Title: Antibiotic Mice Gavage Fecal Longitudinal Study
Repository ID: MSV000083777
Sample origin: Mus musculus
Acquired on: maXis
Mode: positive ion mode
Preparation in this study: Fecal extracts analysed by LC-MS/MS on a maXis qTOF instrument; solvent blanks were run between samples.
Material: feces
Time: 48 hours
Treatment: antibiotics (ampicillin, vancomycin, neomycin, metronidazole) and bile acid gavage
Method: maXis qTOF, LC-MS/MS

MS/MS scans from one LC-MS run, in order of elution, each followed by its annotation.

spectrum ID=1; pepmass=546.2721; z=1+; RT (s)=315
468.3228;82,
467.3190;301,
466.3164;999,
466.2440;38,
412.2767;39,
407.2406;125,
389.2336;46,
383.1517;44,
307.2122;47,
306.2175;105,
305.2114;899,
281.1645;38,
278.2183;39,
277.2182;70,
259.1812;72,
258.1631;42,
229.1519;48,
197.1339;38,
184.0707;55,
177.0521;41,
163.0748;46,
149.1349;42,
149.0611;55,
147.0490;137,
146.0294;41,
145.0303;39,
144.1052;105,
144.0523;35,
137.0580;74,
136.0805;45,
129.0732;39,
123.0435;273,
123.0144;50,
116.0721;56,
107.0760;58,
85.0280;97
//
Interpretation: Ion C26H44NO9S+, likely [M+H]+ of C26H43NO9S; structure open.
Ranked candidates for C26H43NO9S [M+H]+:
C[N+](C)(C)CC(CC(=O)[O-])OC(=O)CCCCCCCCCCCCc1cc(O)cc(OS(=O)(=O)O)c1 (in silico) 22%
something else 78%

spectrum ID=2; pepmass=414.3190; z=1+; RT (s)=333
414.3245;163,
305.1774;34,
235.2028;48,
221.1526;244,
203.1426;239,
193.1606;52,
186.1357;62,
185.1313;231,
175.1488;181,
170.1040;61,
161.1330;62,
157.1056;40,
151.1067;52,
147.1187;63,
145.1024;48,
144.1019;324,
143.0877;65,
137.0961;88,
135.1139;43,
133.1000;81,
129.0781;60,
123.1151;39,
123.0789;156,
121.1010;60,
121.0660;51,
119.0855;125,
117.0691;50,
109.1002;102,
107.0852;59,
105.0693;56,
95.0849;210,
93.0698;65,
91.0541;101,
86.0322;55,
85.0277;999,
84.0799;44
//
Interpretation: Fragments: 144.1019 C7H14NO2+, 85.0277 C4H5O2+. [M+H]+ of CAR 16:1;O, C23H43NO5 (rule-based lipid annotation). Only the carbons, unsaturation and extra oxygens of the chain are known.

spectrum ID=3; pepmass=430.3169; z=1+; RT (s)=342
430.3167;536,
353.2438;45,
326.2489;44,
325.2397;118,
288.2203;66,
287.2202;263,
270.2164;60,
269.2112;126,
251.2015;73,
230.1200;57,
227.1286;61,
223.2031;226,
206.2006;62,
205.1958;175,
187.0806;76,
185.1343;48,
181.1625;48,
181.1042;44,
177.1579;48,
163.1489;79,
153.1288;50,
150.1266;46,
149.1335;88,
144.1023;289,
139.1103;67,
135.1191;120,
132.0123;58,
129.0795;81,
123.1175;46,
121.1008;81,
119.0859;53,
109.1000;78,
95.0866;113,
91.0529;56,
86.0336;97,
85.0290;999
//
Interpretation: Level 3: CAR 16:1;O2 | C23H43NO6 | [M+H]+. Only the carbons, unsaturation and extra oxygens of the chain are known.

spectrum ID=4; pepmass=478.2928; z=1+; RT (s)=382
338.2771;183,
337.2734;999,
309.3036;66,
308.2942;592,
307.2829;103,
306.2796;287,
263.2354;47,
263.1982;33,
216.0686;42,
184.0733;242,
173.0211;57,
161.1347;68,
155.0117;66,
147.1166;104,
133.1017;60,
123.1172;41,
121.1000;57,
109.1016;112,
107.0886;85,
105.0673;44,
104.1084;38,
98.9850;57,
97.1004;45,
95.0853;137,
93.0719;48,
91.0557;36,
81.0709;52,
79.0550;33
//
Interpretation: The ion is C23H45NO7P+. Likely class: Glycerophospholipids.

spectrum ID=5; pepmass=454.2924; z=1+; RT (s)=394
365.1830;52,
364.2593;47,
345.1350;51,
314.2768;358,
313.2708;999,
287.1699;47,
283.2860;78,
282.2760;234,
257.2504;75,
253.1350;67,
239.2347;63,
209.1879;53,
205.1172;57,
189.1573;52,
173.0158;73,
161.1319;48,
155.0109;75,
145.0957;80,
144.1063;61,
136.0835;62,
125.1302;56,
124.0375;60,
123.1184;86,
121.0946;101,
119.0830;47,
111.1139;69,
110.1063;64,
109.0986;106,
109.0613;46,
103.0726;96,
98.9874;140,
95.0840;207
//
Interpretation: Fragments: 161.1319 C12H17+, 155.0109 C3H8O5P+. lysophosphatidylethanolamine; LPE 16:0; C21H44NO7P; [M+H]+. Branching and the place of the chain on the backbone are not determined.

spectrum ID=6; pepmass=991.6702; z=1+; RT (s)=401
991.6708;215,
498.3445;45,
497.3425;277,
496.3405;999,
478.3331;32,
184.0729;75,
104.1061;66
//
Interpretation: The ion is C48H101N2O14P2+. Likely class: Glycerophospholipids.

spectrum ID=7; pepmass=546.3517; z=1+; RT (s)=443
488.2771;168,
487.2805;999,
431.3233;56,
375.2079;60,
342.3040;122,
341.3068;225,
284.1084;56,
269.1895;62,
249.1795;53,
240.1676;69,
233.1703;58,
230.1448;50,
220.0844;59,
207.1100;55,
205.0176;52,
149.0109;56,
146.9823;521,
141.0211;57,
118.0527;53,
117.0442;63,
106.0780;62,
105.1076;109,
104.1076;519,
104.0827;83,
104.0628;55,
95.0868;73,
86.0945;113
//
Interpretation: Neutral losses: C3H9N (trimethylamine) to 487.2805. Marker ions: 104.1076 choline. C26H54NO7P, [M+Na]+: LPC 18:0 or an isomer (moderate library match). Branching and the place of the chain on the backbone are not determined. Compound class: lysophosphatidylcholine.

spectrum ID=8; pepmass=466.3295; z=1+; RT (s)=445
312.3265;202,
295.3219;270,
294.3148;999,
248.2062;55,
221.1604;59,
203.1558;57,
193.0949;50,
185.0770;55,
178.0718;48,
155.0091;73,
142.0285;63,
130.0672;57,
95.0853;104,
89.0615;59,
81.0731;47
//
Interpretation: Fragment formulas: 312.3265 C20H42NO+, 294.3148 C20H40N+, 95.0853 C7H11+. Ion C23H49NO6P+, likely [M+H]+ of C23H48NO6P; structure open. Likely class: Glycerophospholipids.
Ranked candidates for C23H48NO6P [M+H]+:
CCCCCCCCC=CCCCCCCCCNCCOP(=O)(O)OCC(O)CO (in silico) 9%
something else 91%

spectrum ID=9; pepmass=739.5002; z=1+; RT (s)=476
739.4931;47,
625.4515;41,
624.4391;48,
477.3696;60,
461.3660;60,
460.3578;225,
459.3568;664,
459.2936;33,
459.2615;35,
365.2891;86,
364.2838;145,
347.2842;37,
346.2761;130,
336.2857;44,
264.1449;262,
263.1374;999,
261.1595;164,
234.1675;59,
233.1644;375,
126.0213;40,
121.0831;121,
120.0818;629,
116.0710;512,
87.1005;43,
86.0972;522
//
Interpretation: Main product ions: 459.3568 C28H47N2O3+, 263.1374 C14H19N2O3+. Ion C42H67N4O7+, likely [M+H]+ of C42H66N4O7; structure open. Likely class: Carboxylic acids and derivatives.

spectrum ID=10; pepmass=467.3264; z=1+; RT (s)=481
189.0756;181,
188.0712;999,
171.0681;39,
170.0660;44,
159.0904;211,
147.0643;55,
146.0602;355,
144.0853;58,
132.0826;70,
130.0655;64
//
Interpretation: Marker ions: 130.0655 indolylmethyl (quinolinium). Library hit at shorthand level: FA 18:2 amide of tryptophan | C29H42N2O3 | [M+H]+. Double-bond position and branching are not determined. (N-acyl amide)

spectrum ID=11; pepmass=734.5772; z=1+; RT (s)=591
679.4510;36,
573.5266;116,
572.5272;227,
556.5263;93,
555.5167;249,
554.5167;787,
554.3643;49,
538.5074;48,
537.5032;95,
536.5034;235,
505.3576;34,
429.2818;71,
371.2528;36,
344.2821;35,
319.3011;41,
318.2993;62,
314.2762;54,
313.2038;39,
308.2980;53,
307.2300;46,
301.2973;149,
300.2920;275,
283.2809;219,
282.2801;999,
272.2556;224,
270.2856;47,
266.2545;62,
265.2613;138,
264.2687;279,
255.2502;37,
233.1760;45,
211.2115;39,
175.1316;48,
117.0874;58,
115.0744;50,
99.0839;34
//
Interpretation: Ion C40H80NO10+, likely [M+H]+ of C40H79NO10; structure open. Likely class: Fatty Acyls.

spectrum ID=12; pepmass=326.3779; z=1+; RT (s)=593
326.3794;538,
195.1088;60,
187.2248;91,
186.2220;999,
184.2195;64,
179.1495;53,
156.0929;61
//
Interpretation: Didecyl-dimethylammonium, CCCCCCCCCC[N+](C)(C)CCCCCCCCCC or a close isomer (C22H48N, [M]+). Likely class: Organonitrogen compounds.
Ranked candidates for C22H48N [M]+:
Didecyl-dimethylammonium, CCCCCCCCCC[N+](C)(C)CCCCCCCCCC 94%
something else 6%

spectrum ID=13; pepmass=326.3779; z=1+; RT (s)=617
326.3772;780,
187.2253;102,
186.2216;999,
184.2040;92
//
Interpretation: Didecyl-dimethylammonium, CCCCCCCCCC[N+](C)(C)CCCCCCCCCC or a close isomer (C22H48N, [M]+). Likely class: Organonitrogen compounds.
Ranked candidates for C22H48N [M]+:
Didecyl-dimethylammonium, CCCCCCCCCC[N+](C)(C)CCCCCCCCCC 96%
something else 4%

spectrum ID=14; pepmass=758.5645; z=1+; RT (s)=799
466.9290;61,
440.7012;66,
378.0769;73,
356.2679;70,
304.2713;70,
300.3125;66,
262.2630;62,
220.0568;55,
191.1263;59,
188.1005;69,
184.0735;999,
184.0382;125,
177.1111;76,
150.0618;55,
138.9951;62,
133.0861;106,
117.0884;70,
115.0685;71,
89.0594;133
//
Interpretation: Lipid: PC 34:2 (C42H80NO8P, [M+H]+).
